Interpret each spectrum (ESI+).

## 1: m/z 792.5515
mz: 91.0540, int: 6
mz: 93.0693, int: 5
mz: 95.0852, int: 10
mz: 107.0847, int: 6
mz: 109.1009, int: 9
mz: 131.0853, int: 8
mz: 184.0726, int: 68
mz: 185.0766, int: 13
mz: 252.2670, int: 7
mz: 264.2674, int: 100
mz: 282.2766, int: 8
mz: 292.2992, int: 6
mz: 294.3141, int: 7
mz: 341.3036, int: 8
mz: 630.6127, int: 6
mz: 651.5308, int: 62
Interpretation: Main product ions: 341.3036 C21H41O3+, 264.2674 C18H34N+, 184.0726 C5H15NO4P+, 131.0853 C10H11+, 109.1009 C8H13+, 95.0852 C7H11+. The ion is C45H79NO8P+. Class: Glycerophospholipids. Observed at 63.1 min.

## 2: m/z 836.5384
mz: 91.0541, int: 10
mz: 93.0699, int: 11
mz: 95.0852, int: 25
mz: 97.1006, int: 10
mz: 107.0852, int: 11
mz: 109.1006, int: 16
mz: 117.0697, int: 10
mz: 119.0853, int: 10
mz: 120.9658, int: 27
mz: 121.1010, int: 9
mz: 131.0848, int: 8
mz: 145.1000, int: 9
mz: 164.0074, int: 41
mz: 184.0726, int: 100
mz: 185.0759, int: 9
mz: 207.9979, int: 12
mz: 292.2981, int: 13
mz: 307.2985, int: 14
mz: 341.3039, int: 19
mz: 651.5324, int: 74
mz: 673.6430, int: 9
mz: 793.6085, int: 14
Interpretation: Main product ions: 341.3039 C21H41O3+, 307.2985 C21H39O+, 109.1006 C8H13+, 95.0852 C7H11+. PS 40:6, C46H78NO10P, [M+H]+; phosphatidylserine by its class-specific fragments. Observed at 65.9 min.

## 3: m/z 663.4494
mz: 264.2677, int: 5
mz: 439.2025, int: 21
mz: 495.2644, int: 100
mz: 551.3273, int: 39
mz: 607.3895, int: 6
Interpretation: Fragment formulas: 607.3895 C38H56O4P+, 551.3273 C34H48O4P+, 495.2644 C30H40O4P+, 439.2025 C26H32O4P+. C42H63O4P, seen as [M+H]+. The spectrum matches Tris(2,4-di-tert-butylphenyl)phosphate, CC(C)(C)c1ccc(OP(=O)(Oc2ccc(C(C)(C)C)cc2C(C)(C)C)Oc2ccc(C(C)(C)C)cc2C(C)(C)C)c(C(C)(C)C)c1 (MSI level 2). Class: Organic phosphoric acids and derivatives. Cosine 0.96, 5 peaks. Observed at 64.0 min.

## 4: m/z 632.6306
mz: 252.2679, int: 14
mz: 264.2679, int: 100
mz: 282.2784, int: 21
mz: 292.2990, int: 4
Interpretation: Fragments: 292.2990 C20H38N+, 282.2784 C18H36NO+, 264.2679 C18H34N+, 252.2679 C17H34N+. Lipid: Cer 18:1;O2/24:0 (C42H83NO3, [M+H-H2O]+). Double-bond positions are not determined. Observed at 65.6 min.

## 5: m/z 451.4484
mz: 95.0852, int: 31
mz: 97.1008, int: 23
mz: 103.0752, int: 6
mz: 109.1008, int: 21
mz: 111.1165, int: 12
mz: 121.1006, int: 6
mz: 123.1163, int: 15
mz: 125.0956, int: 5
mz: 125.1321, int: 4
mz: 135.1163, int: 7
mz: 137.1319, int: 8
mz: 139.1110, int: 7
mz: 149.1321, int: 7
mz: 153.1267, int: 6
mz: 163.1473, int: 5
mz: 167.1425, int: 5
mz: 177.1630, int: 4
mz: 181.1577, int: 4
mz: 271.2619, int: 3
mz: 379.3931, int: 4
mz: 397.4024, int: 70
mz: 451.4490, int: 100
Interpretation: Precursor ion composition C30H59O2+; no structure assigned. Observed at 68.9 min.

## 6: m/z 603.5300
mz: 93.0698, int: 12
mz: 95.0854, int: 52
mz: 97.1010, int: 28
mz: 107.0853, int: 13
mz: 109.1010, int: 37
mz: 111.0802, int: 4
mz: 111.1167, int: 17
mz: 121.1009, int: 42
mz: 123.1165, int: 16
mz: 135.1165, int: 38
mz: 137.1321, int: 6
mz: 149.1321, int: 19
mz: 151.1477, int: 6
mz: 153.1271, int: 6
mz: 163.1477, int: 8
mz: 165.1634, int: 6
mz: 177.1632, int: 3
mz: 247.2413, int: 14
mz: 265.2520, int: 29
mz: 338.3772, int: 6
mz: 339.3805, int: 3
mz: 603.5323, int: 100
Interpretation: Fragment formulas: 135.1165 C10H15+, 121.1009 C9H13+, 109.1010 C8H13+, 95.0854 C7H11+. The ion is C39H71O4+. Class: Glycerolipids. Observed at 67.2 min.

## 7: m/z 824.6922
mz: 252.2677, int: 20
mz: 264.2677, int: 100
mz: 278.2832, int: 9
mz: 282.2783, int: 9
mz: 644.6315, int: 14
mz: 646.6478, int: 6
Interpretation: Peaks explained: 646.6478 C43H84NO2+, 644.6315 C43H82NO2+, 282.2783 C18H36NO+, 278.2832 C19H36N+, 264.2677 C18H34N+, 252.2677 C17H34N+. [M+H]+ of HexCer 18:1;O2/25:1, C49H93NO8 (rule-based lipid annotation). Observed at 63.8 min.

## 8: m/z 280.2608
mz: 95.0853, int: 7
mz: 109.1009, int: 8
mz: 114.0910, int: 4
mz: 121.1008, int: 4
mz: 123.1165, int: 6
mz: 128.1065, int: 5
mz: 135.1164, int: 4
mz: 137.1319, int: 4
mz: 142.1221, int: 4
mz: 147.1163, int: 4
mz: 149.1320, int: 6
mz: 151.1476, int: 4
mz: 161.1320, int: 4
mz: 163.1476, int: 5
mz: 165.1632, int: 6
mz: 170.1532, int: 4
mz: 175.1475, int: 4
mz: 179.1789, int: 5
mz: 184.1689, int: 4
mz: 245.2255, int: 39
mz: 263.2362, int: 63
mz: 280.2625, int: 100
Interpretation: Fragments: 263.2362 C18H31O+, 245.2255 C18H29+, 165.1632 C12H21+, 149.1320 C11H17+, 109.1009 C8H13+, 95.0853 C7H11+. The ion is C18H34NO+. Class: Fatty Acyls. Observed at 62.8 min.

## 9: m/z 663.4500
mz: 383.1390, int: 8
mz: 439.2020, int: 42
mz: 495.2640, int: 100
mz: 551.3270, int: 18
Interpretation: Putatively Tris(2,4-di-tert-butylphenyl)phosphate (C42H63O4P, [M+H]+): CC(C)(C)c1ccc(OP(=O)(Oc2ccc(C(C)(C)C)cc2C(C)(C)C)Oc2ccc(C(C)(C)C)cc2C(C)(C)C)c(C(C)(C)C)c1. Compound class: Organic phosphoric acids and derivatives. Observed at 68.6 min.

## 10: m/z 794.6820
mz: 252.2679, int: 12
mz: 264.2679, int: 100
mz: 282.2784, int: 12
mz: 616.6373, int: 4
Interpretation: Main product ions: 264.2679 C18H34N+, 252.2679 C17H34N+. Likely formula C48H93NO8 ([M+H-H2O]+, ion C48H92NO7+). Class: Sphingolipids. Observed at 63.3 min.

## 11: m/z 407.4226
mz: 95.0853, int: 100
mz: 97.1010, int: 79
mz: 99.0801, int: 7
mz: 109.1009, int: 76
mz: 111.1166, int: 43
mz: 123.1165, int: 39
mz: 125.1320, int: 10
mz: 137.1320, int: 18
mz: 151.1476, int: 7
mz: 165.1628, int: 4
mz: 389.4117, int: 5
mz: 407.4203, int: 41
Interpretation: Assigned ions: 97.1010 C7H13+, 95.0853 C7H11+. Likely formula C28H54O ([M+H]+, ion C28H55O+). Observed at 63.9 min.

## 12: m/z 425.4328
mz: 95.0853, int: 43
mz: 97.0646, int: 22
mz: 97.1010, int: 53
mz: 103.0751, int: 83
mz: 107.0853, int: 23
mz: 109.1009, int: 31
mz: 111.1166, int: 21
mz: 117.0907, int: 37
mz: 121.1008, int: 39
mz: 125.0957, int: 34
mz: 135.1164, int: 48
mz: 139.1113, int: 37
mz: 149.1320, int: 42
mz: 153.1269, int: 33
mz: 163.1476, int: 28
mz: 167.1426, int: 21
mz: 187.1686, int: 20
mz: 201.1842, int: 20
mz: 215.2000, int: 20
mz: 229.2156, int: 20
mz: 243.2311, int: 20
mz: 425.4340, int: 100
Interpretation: Fragment formulas: 135.1164 C10H15+, 103.0751 C5H11O2+, 97.1010 C7H13+, 95.0853 C7H11+. The ion is C28H57O2+. Observed at 63.8 min.

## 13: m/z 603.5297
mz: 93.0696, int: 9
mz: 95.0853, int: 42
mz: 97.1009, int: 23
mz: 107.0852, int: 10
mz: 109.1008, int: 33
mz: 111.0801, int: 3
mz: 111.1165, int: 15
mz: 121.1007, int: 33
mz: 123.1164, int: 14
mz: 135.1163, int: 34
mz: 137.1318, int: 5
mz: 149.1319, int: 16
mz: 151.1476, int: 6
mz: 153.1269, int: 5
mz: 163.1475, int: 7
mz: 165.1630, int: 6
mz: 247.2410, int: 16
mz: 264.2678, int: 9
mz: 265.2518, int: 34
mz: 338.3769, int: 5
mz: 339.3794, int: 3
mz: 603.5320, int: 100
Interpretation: Assigned ions: 265.2518 C18H33O+, 135.1163 C10H15+, 121.1007 C9H13+, 109.1008 C8H13+, 97.1009 C7H13+, 95.0853 C7H11+. Likely formula C39H72O5 ([M+H-H2O]+, ion C39H71O4+). Class: Glycerolipids. Observed at 68.3 min.

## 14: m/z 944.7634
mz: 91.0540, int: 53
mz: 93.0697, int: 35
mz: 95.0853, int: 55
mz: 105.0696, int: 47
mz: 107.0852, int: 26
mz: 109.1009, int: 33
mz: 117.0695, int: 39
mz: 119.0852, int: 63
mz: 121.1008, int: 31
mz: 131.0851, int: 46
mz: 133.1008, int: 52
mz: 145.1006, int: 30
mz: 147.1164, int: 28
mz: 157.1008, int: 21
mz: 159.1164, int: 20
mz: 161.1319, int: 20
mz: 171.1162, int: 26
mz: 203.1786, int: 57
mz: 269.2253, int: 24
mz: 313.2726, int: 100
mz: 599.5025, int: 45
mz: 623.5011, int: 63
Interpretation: Peaks explained: 623.5011 C41H67O4+, 313.2726 C19H37O3+. Level 3: TG 58:10 | C61H98O6 | [M+NH4]+. Observed at 69.3 min.

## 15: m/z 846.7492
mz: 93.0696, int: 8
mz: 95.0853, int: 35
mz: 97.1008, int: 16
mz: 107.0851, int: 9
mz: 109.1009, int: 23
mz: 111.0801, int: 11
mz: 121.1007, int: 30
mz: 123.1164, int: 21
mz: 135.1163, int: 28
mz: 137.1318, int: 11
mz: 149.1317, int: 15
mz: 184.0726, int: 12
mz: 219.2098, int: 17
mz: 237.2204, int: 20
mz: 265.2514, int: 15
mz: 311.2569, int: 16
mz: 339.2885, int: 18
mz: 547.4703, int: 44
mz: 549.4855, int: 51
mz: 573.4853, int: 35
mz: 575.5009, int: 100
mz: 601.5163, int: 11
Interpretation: Fragments: 575.5009 C37H67O4+, 573.4853 C37H65O4+, 549.4855 C35H65O4+, 547.4703 C35H63O4+, 121.1007 C9H13+, 95.0853 C7H11+. Level 3: TG 50:3 | C53H96O6 | [M+NH4]+. Only the total of carbons and double bonds is known. Observed at 70.0 min.

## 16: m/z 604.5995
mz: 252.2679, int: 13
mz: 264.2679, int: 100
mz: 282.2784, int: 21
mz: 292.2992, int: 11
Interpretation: Peaks explained: 292.2992 C20H38N+, 282.2784 C18H36NO+, 264.2679 C18H34N+, 252.2679 C17H34N+. Cer 18:1;O2/22:0, C40H79NO3, [M+H-H2O]+; ceramide by its class-specific fragments. Observed at 63.8 min.

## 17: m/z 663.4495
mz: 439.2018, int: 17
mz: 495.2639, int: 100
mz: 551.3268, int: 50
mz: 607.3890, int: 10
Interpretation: Neutral losses: C4H8 (butene) to 607.3890. C42H63O4P, seen as [M+H]+. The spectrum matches Tris(2,4-di-tert-butylphenyl)phosphate, CC(C)(C)c1ccc(OP(=O)(Oc2ccc(C(C)(C)C)cc2C(C)(C)C)Oc2ccc(C(C)(C)C)cc2C(C)(C)C)c(C(C)(C)C)c1 (MSI level 2). Regioisomers cannot be ruled out by MS2. (Organic phosphoric acids and derivatives). Observed at 69.6 min.

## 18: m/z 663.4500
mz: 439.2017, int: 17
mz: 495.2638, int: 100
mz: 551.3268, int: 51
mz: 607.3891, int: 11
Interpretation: Fragment formulas: 551.3268 C34H48O4P+, 495.2638 C30H40O4P+. [M+H]+, C42H63O4P, CC(C)(C)c1ccc(OP(=O)(Oc2ccc(C(C)(C)C)cc2C(C)(C)C)Oc2ccc(C(C)(C)C)cc2C(C)(C)C)c(C(C)(C)C)c1, Tris(2,4-di-tert-butylphenyl)phosphate [level 2]. Class: Organic acids and derivatives > Organic phosphoric acids and derivatives. Observed at 70.6 min.

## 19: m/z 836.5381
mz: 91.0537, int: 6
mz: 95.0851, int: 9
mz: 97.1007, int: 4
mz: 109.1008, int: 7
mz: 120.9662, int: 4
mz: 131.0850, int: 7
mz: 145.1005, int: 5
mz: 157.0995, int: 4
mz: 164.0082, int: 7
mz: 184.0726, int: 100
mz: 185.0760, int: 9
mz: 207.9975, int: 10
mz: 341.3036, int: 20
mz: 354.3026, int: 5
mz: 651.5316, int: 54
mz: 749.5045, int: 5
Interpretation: Fragments are those of a phosphatidylserine. Mass fits PS 40:6, C46H78NO10P, as [M+H]+. Only the total of carbons and double bonds is known. Observed at 67.0 min.

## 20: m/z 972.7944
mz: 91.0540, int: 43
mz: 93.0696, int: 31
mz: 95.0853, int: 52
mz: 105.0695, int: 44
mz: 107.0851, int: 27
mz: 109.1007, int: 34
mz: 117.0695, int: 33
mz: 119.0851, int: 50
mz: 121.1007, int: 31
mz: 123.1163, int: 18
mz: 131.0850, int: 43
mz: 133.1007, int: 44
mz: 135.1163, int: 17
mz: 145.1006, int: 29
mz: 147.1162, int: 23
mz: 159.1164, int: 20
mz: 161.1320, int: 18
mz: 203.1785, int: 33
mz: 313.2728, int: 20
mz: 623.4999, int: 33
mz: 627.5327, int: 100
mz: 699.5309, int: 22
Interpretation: Fragment formulas: 627.5327 C41H71O4+, 133.1007 C10H13+, 119.0851 C9H11+, 105.0695 C8H9+, 95.0853 C7H11+, 91.0540 C7H7+. Lipid: TG 60:10 (C63H102O6, [M+NH4]+). Only the total of carbons and double bonds is known. Observed at 70.1 min.

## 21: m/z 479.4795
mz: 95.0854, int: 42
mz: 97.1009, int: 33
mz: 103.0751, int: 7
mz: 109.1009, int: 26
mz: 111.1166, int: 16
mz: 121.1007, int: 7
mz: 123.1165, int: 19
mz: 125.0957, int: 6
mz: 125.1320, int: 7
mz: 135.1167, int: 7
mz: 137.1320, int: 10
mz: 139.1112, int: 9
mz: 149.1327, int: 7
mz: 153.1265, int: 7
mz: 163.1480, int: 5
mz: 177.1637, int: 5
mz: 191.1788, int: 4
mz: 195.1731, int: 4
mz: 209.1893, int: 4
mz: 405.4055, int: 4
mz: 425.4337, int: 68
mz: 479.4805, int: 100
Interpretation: Fragments: 425.4337 C28H57O2+, 123.1165 C9H15+, 111.1166 C8H15+, 109.1009 C8H13+, 97.1009 C7H13+, 95.0854 C7H11+. Tentative composition C32H63O2+. Observed at 69.6 min.

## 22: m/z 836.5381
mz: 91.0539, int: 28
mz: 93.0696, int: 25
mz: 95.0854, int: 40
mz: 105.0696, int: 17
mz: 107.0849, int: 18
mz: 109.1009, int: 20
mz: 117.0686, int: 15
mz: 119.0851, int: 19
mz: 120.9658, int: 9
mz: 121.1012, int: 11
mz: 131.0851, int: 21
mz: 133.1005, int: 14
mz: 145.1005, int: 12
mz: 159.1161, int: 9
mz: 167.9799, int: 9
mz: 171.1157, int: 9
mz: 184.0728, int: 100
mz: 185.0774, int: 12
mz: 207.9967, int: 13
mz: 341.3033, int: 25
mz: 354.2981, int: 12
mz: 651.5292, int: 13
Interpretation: Likely formula C46H78NO10P ([M+H]+, ion C46H79NO10P+). Class: Glycerophospholipids. Observed at 63.7 min.

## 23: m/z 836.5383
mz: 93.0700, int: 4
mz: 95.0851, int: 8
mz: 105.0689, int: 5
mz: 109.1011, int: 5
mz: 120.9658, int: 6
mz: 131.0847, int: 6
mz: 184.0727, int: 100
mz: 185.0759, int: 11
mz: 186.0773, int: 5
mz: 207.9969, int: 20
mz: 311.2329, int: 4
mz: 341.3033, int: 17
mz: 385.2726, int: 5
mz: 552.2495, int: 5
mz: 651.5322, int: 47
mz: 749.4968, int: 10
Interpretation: Fragments: 341.3033 C21H41O3+, 95.0851 C7H11+. [M+H]+ of PS 40:6, C46H78NO10P (rule-based lipid annotation). Sum composition; the individual chains are not resolved. Observed at 68.0 min.

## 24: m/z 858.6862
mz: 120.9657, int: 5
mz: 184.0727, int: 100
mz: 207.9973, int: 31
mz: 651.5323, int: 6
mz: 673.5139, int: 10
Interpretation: Fragments: 673.5139 C38H74O7P+, 651.5323 C36H76O7P+, 184.0727 C5H15NO4P+. Fragments are those of a phosphatidylcholine. Mass fits PC 41:1, C49H96NO8P, as [M+H]+. Sum composition; the individual chains are not resolved. Observed at 64.5 min.

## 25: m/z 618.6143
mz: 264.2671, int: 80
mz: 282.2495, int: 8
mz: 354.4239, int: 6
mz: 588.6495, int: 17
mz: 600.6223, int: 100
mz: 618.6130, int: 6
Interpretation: Fragments are those of a ceramide. Mass fits Cer 18:1;O2/23:0, C41H81NO3, as [M+H-H2O]+. Double-bond positions are not determined. Observed at 64.8 min.

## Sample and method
Species: Mus musculus
Mass spectrometer: LTQ Orbitrap Velos
Run details: material: brain cortex; strain: C57BL/6J; time: 4 days; method: LC-MS/MS lipidomics, positive mode, C18 150 mm; extract: MPLEx chloroform/methanol, lipid phase; treatment: mock (PBS)
Dataset: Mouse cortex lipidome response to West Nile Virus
